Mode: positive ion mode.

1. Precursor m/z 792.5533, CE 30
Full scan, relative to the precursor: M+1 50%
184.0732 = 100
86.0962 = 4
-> Ion formula probably C45H79NO8P+. It comes off at 8.3 min.
Assigned peaks: m/z 184.0732 C5H15NO4P+

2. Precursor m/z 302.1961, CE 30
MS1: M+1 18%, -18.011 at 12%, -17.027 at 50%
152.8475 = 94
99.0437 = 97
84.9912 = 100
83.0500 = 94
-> Composition C15H28NO5+; not identified further. Confidence 0.91. It comes off at 8.3 min.
Assigned peaks: m/z 84.9912 C3HO3+; m/z 99.0437 C5H7O2+

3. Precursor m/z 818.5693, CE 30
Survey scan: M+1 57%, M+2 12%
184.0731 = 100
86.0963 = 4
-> Composition C47H81NO8P+; not identified further. Confidence 0.94. It comes off at 8.3 min.
Assigned peaks: m/z 184.0731 C5H15NO4P+

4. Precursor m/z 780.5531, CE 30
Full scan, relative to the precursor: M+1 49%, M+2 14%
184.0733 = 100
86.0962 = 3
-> C44H79NO8P+; most likely C44H78NO8P as [M+H]+. No structure assigned. Likely class: Glycerophospholipids. Confidence 1.00. It comes off at 8.4 min.
Assigned peaks: m/z 184.0733 C5H15NO4P+

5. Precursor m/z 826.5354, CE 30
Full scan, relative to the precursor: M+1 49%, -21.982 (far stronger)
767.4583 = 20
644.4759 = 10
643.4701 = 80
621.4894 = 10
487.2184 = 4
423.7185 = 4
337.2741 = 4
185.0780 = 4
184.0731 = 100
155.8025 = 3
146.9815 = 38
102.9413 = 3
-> Composition C46H78NNaO8P+; not identified further. Confidence 0.99. It comes off at 8.4 min.
Assigned peaks: m/z 146.9815 C2H5NaO4P+

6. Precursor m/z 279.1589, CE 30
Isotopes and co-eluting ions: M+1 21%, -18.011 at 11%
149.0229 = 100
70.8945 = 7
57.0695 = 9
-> Composition C16H23O4+; not identified further. Likely class: Benzene and substituted derivatives. Confidence 1.00. It comes off at 8.4 min.
Ranked candidates for C16H22O4 [M+H]+: 0.32 Dibutyl phthalate, CCCCOC(=O)c1ccccc1C(=O)OCCCC; 0.10 Diisobutyl phthalate, CC(C)COC(=O)c1ccccc1C(=O)OCC(C)C; 0.07 Octyl hydrogen phthalate, CCCCCCCCOC(=O)c1ccccc1C(=O)O; 0.51 none of these
Assigned peaks: m/z 57.0695 C4H9+; m/z 149.0229 C8H5O3+

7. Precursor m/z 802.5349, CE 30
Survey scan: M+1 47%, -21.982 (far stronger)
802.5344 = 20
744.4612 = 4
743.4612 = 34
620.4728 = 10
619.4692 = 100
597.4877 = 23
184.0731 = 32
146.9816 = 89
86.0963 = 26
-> C44H78NNaO8P+; most likely C44H78NO8P as [M+Na]+. No structure assigned. Likely class: Glycerophospholipids. Confidence 0.95. It comes off at 8.4 min.
Assigned peaks: m/z 86.0963 C5H12N+; m/z 146.9816 C2H5NaO4P+; m/z 597.4877 C39H65O4+; m/z 743.4612 C41H69NaO8P+; m/z 802.5344 C44H78NNaO8P+ (precursor)

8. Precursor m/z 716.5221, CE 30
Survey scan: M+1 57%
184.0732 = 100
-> Composition C39H75NO8P+; not identified further. Confidence 0.97. It comes off at 8.4 min.
Assigned peaks: m/z 184.0732 C5H15NO4P+

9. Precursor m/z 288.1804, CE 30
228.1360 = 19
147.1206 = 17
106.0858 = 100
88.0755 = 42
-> Composition C14H26NO5+; not identified further. Confidence 0.92. It comes off at 8.4 min.
Assigned peaks: m/z 88.0755 C4H10NO+; m/z 106.0858 C4H12NO2+

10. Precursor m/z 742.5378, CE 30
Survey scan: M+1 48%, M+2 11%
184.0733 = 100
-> C41H77NO8P+; most likely C41H76NO8P as [M+H]+. No structure assigned. Confidence 0.98. It comes off at 8.4 min.
Assigned peaks: m/z 184.0733 C5H15NO4P+

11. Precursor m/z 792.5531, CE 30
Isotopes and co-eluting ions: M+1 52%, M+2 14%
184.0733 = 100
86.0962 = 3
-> Ion formula probably C45H79NO8P+. It comes off at 8.4 min.
Assigned peaks: m/z 184.0733 C5H15NO4P+

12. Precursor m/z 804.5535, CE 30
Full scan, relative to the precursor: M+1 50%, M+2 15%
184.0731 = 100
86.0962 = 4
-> PC 38:7, C46H78NO8P, [M+H]+; phosphatidylcholine by its class-specific fragments. It comes off at 8.4 min.
Assigned peaks: m/z 184.0731 C5H15NO4P+

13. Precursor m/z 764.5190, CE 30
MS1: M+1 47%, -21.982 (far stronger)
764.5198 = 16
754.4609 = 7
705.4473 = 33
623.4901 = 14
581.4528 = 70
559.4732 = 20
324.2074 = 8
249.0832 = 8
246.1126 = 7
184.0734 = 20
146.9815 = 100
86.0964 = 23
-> C41H76NNaO8P+; most likely C41H76NO8P as [M+Na]+. No structure assigned. Confidence 0.97. It comes off at 8.4 min.
Assigned peaks: m/z 86.0964 C5H12N+; m/z 146.9815 C2H5NaO4P+; m/z 246.1126 C14H16NO3+; m/z 559.4732 C39H61NO+•; m/z 764.5198 C41H76NNaO8P+ (precursor)

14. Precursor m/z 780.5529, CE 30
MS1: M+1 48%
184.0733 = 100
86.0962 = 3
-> C44H79NO8P+; most likely C44H78NO8P as [M+H]+. No structure assigned. Likely class: Glycerophospholipids. Confidence 1.00. It comes off at 8.5 min.
Assigned peaks: m/z 184.0733 C5H15NO4P+

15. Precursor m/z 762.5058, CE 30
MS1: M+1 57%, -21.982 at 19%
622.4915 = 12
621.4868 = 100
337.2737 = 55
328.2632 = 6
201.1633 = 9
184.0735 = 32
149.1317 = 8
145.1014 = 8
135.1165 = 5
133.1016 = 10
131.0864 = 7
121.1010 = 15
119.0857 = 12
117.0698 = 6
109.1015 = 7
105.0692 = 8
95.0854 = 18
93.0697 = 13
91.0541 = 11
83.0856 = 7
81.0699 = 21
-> Composition C43H73NO8P+; not identified further. Confidence 1.00. It comes off at 8.5 min.
Assigned peaks: m/z 81.0699 C6H9+; m/z 83.0856 C6H11+; m/z 91.0541 C7H7+; m/z 93.0697 C7H9+; m/z 95.0854 C7H11+; m/z 105.0692 C8H9+; m/z 109.1015 C8H13+; m/z 117.0698 C9H9+; m/z 119.0857 C9H11+; m/z 121.1010 C9H13+; m/z 133.1016 C10H13+; m/z 135.1165 C10H15+; m/z 145.1014 C11H13+; m/z 149.1317 C11H17+; m/z 184.0735 C5H15NO4P+; m/z 201.1633 C15H21+; m/z 328.2632 C22H34NO+; m/z 337.2737 C21H37O3+; m/z 621.4868 C41H65O4+

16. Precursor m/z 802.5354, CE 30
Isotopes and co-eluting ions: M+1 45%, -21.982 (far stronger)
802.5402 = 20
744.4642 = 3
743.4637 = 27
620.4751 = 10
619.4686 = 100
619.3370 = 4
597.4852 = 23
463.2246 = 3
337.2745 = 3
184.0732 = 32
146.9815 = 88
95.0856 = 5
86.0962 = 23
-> C44H78NNaO8P+; most likely C44H78NO8P as [M+Na]+. No structure assigned. Confidence 0.95. It comes off at 8.5 min.
Assigned peaks: m/z 86.0962 C5H12N+; m/z 95.0856 C7H11+; m/z 146.9815 C2H5NaO4P+; m/z 620.4751 C35H68NNaO4P+; m/z 802.5402 C44H78NNaO8P+ (precursor)

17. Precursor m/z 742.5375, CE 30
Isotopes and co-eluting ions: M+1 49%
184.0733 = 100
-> C41H77NO8P+; most likely C41H76NO8P as [M+H]+. No structure assigned. Likely class: Glycerophospholipids. Confidence 0.98. It comes off at 8.5 min.
Assigned peaks: m/z 184.0733 C5H15NO4P+

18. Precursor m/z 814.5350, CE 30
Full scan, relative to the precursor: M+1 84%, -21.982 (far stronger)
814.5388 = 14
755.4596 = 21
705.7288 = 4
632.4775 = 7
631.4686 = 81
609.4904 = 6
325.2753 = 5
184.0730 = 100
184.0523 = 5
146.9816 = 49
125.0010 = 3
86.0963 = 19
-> Composition C45H78NNaO8P+; not identified further. Likely class: Glycerophospholipids. Confidence 0.99. It comes off at 8.5 min.
Assigned peaks: m/z 86.0963 C5H12N+; m/z 146.9816 C2H5NaO4P+; m/z 755.4596 C42H69NaO8P+; m/z 814.5388 C45H78NNaO8P+ (precursor)

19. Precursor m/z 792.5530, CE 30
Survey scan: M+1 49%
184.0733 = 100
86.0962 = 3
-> Ion formula probably C45H79NO8P+. It comes off at 8.5 min.
Assigned peaks: m/z 184.0733 C5H15NO4P+

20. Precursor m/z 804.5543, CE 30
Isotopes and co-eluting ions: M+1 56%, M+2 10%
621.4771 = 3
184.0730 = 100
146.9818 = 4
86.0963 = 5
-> [M+H]+ of PC 38:7, C46H78NO8P. Confidence 1.00. It comes off at 8.5 min.
Assigned peaks: m/z 86.0963 C5H12N+; m/z 184.0730 C5H15NO4P+

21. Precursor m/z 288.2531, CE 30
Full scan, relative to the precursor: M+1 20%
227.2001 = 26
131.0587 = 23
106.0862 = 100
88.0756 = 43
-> Lauryl diethanolamide, CCCCCCCCCCCC(=O)N(CCO)CCO or a close isomer (C16H33NO3, [M+H]+). Likely class: Fatty Acyls. Confidence 0.98. It comes off at 8.5 min.
Ranked candidates for C16H33NO3 [M+H]+: 0.16 Lauryl diethanolamide, CCCCCCCCCCCC(=O)N(CCO)CCO; 0.84 none of these
Assigned peaks: m/z 88.0756 C4H10NO+; m/z 106.0862 C4H12NO2+; m/z 227.2001 C14H27O2+

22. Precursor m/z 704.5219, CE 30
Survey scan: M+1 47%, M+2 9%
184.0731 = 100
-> C38H75NO8P+; most likely C38H74NO8P as [M+H]+. No structure assigned. Likely class: Glycerophospholipids. Confidence 0.96. It comes off at 8.6 min.
Assigned peaks: m/z 184.0731 C5H15NO4P+

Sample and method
Source: Caenorhabditis elegans
MS platform: Thermo Orbitrap ID-X Tribrid
Sample metadata: genotype: osm-8(dr170) ptr-23(dr180) double mutant; time: day 1 adult; medium: NGM plates with OP50, 51 mM NaCl; method: positive mode lipidomics, C18; material: whole worms (day 1 adults); chromatography: Reversed phase; Thermo Accucore Vanquish C18+ UHPLC (100 x 2.1mm, 1.5um)
Dataset: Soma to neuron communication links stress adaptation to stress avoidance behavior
